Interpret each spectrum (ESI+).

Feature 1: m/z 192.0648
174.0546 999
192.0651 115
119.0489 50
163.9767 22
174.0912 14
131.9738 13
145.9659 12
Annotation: C10H10NO3+; most likely C10H9NO3 as [M+H]+. No structure assigned. (p = 0.87). Retention 13.9 min.
Annotated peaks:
m/z 192.0651 C10H10NO3+ (precursor)
m/z 174.0546 C10H8NO2+
m/z 119.0489 C8H7O+

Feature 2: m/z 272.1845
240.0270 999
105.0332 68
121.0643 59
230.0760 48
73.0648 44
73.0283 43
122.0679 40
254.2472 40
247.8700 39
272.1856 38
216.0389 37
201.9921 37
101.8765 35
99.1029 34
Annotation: Not annotated. Retention 14.4 min.

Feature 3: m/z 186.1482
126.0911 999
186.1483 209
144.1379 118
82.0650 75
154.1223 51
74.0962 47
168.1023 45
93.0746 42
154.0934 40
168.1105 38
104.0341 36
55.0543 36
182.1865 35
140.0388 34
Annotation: C10H20NO2+; most likely C10H19NO2 as [M+H]+. No structure assigned. (p = 0.94). Retention 14.5 min.
Annotated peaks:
m/z 186.1483 C10H20NO2+ (precursor)
m/z 154.1223 C9H16NO+
m/z 144.1379 C8H18NO+
m/z 126.0911 C7H12NO+
m/z 82.0650 C5H8N+
m/z 74.0962 C4H12N+

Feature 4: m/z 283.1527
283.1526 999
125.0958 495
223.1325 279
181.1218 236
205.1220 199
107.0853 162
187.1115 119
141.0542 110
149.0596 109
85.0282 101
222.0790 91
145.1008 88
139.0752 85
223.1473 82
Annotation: C15H23O5+; most likely C15H22O5 as [M+H]+. No structure assigned. (p = 0.93). Retention 16.2 min.
Annotated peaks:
m/z 283.1526 C15H23O5+ (precursor)
m/z 223.1325 C13H19O3+
m/z 205.1220 C13H17O2+
m/z 187.1115 C13H15O+
m/z 181.1218 C11H17O2+
m/z 149.0596 C9H9O2+
m/z 145.1008 C11H13+
m/z 141.0542 C7H9O3+
m/z 139.0752 C8H11O2+
m/z 125.0958 C8H13O+
m/z 107.0853 C8H11+
m/z 85.0282 C4H5O2+

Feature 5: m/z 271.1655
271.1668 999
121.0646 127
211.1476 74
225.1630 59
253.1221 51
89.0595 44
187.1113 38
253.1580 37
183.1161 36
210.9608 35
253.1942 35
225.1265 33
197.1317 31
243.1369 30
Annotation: The ion is C16H24NaO2+. This ion alone may not settle the call. (p = 0.90). Retention 16.5 min.
Annotated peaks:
m/z 271.1668 C16H24NaO2+ (precursor)
m/z 211.1476 C16H19+
m/z 197.1317 C15H17+
m/z 187.1113 C13H15O+
m/z 183.1161 C14H15+
m/z 121.0646 C8H9O+

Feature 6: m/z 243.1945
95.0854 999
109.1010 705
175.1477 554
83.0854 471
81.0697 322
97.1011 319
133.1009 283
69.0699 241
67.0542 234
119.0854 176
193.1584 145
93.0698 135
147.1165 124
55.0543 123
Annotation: Best ion formula, uncertain: C14H27O3+. (p = 0.81). Retention 17.0 min.
Annotated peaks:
m/z 193.1584 C13H21O+
m/z 175.1477 C13H19+
m/z 147.1165 C11H15+
m/z 133.1009 C10H13+
m/z 119.0854 C9H11+
m/z 109.1010 C8H13+
m/z 97.1011 C7H13+
m/z 95.0854 C7H11+
m/z 93.0698 C7H9+
m/z 83.0854 C6H11+
m/z 81.0697 C6H9+
m/z 69.0699 C5H9+
m/z 67.0542 C5H7+
m/z 55.0543 C4H7+

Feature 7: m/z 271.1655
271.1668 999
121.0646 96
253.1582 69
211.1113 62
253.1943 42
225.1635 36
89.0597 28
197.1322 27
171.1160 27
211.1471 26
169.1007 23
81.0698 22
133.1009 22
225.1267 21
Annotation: The ion is C16H24NaO2+. This ion alone may not settle the call. (p = 0.92). Retention 17.6 min.
Annotated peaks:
m/z 271.1668 C16H24NaO2+ (precursor)
m/z 211.1471 C16H19+
m/z 197.1322 C15H17+
m/z 171.1160 C13H15+
m/z 169.1007 C13H13+
m/z 133.1009 C10H13+
m/z 121.0646 C8H9O+
m/z 81.0698 C6H9+

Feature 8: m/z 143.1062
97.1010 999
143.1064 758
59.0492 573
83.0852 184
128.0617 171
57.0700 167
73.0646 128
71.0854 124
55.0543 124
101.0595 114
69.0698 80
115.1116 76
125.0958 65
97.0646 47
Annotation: C8H15O2+; most likely C8H14O2 as [M+H]+. No structure assigned. (p = 0.77). Retention 18.0 min.
Annotated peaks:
m/z 143.1064 C8H15O2+ (precursor)
m/z 125.0958 C8H13O+
m/z 115.1116 C7H15O+
m/z 101.0595 C5H9O2+
m/z 97.1010 C7H13+
m/z 97.0646 C6H9O+
m/z 83.0852 C6H11+
m/z 73.0646 C4H9O+
m/z 71.0854 C5H11+
m/z 69.0698 C5H9+
m/z 59.0492 C3H7O+
m/z 57.0700 C4H9+
m/z 55.0543 C4H7+

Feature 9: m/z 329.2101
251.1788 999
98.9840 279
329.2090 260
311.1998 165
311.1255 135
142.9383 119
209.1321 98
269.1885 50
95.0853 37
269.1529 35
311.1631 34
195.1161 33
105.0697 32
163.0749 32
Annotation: Best ion formula, uncertain: C21H29O3+. (p = 0.78). Retention 18.1 min.
Annotated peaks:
m/z 329.2090 C21H29O3+ (precursor)
m/z 311.1998 C21H27O2+
m/z 269.1885 C19H25O+
m/z 251.1788 C19H23+
m/z 209.1321 C16H17+

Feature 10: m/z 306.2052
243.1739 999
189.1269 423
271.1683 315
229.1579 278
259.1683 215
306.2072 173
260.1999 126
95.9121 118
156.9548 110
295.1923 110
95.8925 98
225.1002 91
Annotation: The ion is C18H28NO3+. (p = 0.97). Retention 18.5 min.
Annotated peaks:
m/z 306.2072 C18H28NO3+ (precursor)
m/z 271.1683 C18H23O2+
m/z 260.1999 C17H26NO+
m/z 259.1683 C17H23O2+
m/z 243.1739 C17H23O+
m/z 229.1579 C16H21O+
m/z 189.1269 C13H17O+

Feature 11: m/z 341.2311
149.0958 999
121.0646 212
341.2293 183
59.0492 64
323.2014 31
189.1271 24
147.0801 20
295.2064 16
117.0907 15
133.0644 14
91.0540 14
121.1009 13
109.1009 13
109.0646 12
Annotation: Best ion formula, uncertain: C19H33O5+. (p = 0.69). Retention 18.7 min.
Annotated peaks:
m/z 341.2293 C19H33O5+ (precursor)
m/z 149.0958 C10H13O+
m/z 121.0646 C8H9O+
m/z 59.0492 C3H7O+

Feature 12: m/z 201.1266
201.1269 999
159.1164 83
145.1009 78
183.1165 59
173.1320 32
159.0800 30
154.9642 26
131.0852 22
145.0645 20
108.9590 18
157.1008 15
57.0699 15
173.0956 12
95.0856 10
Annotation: The ion is C14H17O+. (p = 1.00). Retention 18.9 min.
Annotated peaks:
m/z 201.1269 C14H17O+ (precursor)
m/z 183.1165 C14H15+
m/z 173.1320 C13H17+
m/z 173.0956 C12H13O+
m/z 159.1164 C12H15+
m/z 159.0800 C11H11O+
m/z 157.1008 C12H13+
m/z 145.1009 C11H13+
m/z 145.0645 C10H9O+
m/z 131.0852 C10H11+
m/z 95.0856 C7H11+
m/z 57.0699 C4H9+

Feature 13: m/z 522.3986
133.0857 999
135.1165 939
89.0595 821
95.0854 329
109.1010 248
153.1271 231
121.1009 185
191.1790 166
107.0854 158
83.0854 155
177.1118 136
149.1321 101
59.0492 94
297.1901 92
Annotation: C27H56NO8+; most likely C27H52O8 as [M+NH4]+. No structure assigned. (p = 0.95). Retention 19.0 min.
Annotated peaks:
m/z 297.1901 C13H29O7+
m/z 191.1790 C14H23+
m/z 153.1271 C10H17O+
m/z 149.1321 C11H17+
m/z 135.1165 C10H15+
m/z 121.1009 C9H13+
m/z 109.1010 C8H13+
m/z 107.0854 C8H11+
m/z 95.0854 C7H11+
m/z 83.0854 C6H11+
m/z 59.0492 C3H7O+

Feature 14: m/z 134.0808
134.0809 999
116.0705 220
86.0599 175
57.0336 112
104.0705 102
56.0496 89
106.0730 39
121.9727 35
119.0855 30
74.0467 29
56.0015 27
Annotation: No annotation. Retention 19.4 min.

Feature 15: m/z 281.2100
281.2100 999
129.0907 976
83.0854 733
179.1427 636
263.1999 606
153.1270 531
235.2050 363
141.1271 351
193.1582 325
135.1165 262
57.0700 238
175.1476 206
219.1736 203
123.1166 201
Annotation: Best ion formula, uncertain: C17H29O3+. (p = 0.76). Retention 20.0 min.
Annotated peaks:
m/z 281.2100 C17H29O3+ (precursor)
m/z 263.1999 C17H27O2+
m/z 235.2050 C16H27O+
m/z 219.1736 C15H23O+
m/z 193.1582 C13H21O+
m/z 179.1427 C12H19O+
m/z 175.1476 C13H19+
m/z 153.1270 C10H17O+
m/z 141.1271 C9H17O+
m/z 135.1165 C10H15+
m/z 129.0907 C7H13O2+
m/z 123.1166 C9H15+
m/z 83.0854 C6H11+
m/z 57.0700 C4H9+

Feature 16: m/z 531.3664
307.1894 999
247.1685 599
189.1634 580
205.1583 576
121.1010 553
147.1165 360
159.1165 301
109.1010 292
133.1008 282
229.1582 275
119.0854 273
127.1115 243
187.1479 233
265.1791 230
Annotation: The ion is C32H51O6+. (p = 0.94). Retention 20.8 min.
Annotated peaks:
m/z 307.1894 C18H27O4+
m/z 265.1791 C16H25O3+
m/z 247.1685 C16H23O2+
m/z 229.1582 C16H21O+
m/z 205.1583 C14H21O+
m/z 189.1634 C14H21+
m/z 187.1479 C14H19+
m/z 159.1165 C12H15+
m/z 147.1165 C11H15+
m/z 133.1008 C10H13+
m/z 127.1115 C8H15O+
m/z 121.1010 C9H13+
m/z 119.0854 C9H11+
m/z 109.1010 C8H13+

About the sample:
Mass spectrometer: Q Exactive HF
Setting: river, Luxembourg monitoring
Extract: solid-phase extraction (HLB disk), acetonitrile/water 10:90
Material: river surface water
Method: LC-HRMS Q Exactive HF, positive mode
Title: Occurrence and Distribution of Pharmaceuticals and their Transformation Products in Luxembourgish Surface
